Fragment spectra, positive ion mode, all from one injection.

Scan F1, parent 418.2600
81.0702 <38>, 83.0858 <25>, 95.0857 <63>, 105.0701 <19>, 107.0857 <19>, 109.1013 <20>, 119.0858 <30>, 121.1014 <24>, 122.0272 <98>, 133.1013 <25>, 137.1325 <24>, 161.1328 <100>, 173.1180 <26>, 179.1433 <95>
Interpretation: Ion C21H40NO5S+, likely [M+H]+ of C21H39NO5S; structure open. Estimated probability 0.96. Observed at 232 s.
Annotated peaks: m/z 179.1433 C12H19O+; m/z 173.1180 C9H17O3+; m/z 161.1328 C12H17+; m/z 137.1325 C10H17+; m/z 122.0272 C3H8NO2S+; m/z 119.0858 C9H11+; m/z 109.1013 C8H13+; m/z 107.0857 C8H11+; m/z 105.0701 C8H9+; m/z 95.0857 C7H11+; m/z 83.0858 C6H11+; m/z 81.0702 C6H9+

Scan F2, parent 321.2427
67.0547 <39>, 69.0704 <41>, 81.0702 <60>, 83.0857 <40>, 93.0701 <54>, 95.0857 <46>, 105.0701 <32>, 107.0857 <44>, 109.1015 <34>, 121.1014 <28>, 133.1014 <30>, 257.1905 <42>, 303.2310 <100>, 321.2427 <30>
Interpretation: Composition C20H33O3+; not identified further. Estimated probability 1.00. Observed at 252 s.
Annotated peaks: m/z 321.2427 precursor; m/z 303.2310 C20H31O2+ (loss of H2O); m/z 257.1905 C18H25O+ (loss of C2H8O2); m/z 109.1015 C8H13+; m/z 107.0857 C8H11+; m/z 105.0701 C8H9+; m/z 95.0857 C7H11+; m/z 93.0701 C7H9+; m/z 83.0857 C6H11+; m/z 81.0702 C6H9+; m/z 69.0704 C5H9+; m/z 67.0547 C5H7+

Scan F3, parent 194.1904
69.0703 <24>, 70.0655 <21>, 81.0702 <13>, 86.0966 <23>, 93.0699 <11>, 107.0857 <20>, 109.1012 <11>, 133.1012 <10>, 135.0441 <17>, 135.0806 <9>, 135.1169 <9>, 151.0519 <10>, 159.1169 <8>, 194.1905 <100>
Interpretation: Composition C13H24N+; not identified further. Estimated probability 0.98. Observed at 200 s.
Annotated peaks: m/z 194.1905 precursor; m/z 135.1169 C10H15+ (loss of C3H9N); m/z 109.1012 C8H13+ (loss of C5H11N); m/z 107.0857 C8H11+ (loss of C5H13N); m/z 93.0699 C7H9+; m/z 86.0966 C5H12N+; m/z 81.0702 C6H9+; m/z 70.0655 C4H8N+; m/z 69.0703 C5H9+

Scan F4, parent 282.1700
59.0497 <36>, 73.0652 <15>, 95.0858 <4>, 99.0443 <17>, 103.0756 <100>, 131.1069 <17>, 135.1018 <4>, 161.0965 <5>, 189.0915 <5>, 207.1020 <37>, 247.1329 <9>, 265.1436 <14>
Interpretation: Ion C15H24NO4+, likely [M+NH4]+ of C15H20O4; structure open. Estimated probability 0.99. Observed at 236 s.
Annotated peaks: m/z 265.1436 C15H21O4+ (loss of NH3); m/z 247.1329 C15H19O3+ (loss of H2O + NH3); m/z 207.1020 C12H15O3+ (loss of C3H9NO); m/z 189.0915 C12H13O2+ (loss of C3H11NO2); m/z 161.0965 C11H13O+; m/z 135.1018 C6H15O3+; m/z 131.1069 C7H15O2+; m/z 103.0756 C5H11O2+; m/z 99.0443 C5H7O2+; m/z 95.0858 C7H11+; m/z 73.0652 C4H9O+; m/z 59.0497 C3H7O+

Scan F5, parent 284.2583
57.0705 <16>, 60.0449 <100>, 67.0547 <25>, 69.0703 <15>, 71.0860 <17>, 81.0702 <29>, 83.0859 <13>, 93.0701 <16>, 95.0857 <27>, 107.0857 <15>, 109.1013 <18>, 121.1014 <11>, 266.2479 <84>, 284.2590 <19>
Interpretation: Composition C17H34NO2+; not identified further. Estimated probability 1.00. Observed at 258 s.
Annotated peaks: m/z 284.2590 precursor; m/z 266.2479 C17H32NO+ (loss of H2O); m/z 109.1013 C8H13+; m/z 107.0857 C8H11+; m/z 95.0857 C7H11+; m/z 93.0701 C7H9+; m/z 83.0859 C6H11+; m/z 81.0702 C6H9+; m/z 71.0860 C5H11+; m/z 69.0703 C5H9+; m/z 67.0547 C5H7+; m/z 60.0449 C2H6NO+; m/z 57.0705 C4H9+

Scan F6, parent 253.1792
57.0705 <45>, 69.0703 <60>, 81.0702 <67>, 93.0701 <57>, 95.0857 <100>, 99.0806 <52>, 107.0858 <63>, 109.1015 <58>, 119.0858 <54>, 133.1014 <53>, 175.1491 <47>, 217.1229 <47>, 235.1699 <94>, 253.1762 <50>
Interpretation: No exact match. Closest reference: b-Caryophyllene oxide, C=C1CCC2OC2(C)CCC2C1CC2(C)C ([M+H]+ 221.1900), shifted by +31.9898 (+O2). Ion C15H25O3+, neutral C15H24O3. Probably two more oxygens; the site is not known. Treat the relationship as a lead only. Observed at 245 s.
Annotated peaks: m/z 235.1699 C15H23O2+ (loss of H2O); m/z 175.1491 C13H19+ (loss of C2H6O3); m/z 119.0858 C9H11+; m/z 109.1015 C8H13+; m/z 107.0858 C8H11+; m/z 95.0857 C7H11+; m/z 93.0701 C7H9+; m/z 81.0702 C6H9+; m/z 69.0703 C5H9+; m/z 57.0705 C4H9+

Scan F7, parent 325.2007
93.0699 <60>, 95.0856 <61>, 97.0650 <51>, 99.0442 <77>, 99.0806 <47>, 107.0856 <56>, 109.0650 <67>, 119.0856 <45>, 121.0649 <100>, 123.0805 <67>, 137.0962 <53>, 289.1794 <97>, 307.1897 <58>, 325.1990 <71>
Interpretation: Unknown. Observed at 213 s.

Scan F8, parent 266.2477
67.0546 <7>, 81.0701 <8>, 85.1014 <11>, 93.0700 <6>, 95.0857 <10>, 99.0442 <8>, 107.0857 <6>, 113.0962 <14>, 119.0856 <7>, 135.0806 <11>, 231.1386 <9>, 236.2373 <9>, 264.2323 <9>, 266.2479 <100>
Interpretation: Best ion formula, uncertain: C17H32NO+. Estimated probability 0.84. Observed at 257 s.
Annotated peaks: m/z 266.2479 precursor; m/z 236.2373 C16H30N+ (loss of CH2O); m/z 135.0806 C9H11O+; m/z 119.0856 C9H11+; m/z 113.0962 C7H13O+; m/z 107.0857 C8H11+; m/z 95.0857 C7H11+; m/z 93.0700 C7H9+; m/z 85.1014 C6H13+; m/z 81.0701 C6H9+; m/z 67.0546 C5H7+

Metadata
Organism: Homo sapiens
Acquired on: Q Exactive
Preparation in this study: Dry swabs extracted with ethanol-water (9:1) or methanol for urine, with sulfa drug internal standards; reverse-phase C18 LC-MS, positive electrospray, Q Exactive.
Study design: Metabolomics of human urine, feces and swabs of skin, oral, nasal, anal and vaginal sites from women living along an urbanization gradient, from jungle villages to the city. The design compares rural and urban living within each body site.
Sample: extract: ethanol-water (9:1); clinical group: healthy; method: C18 positive ESI, Q Exactive; material: vagina
Title: Amerindians UrbanizationGradient
Keywords: feces, urine, skin, urban
MassIVE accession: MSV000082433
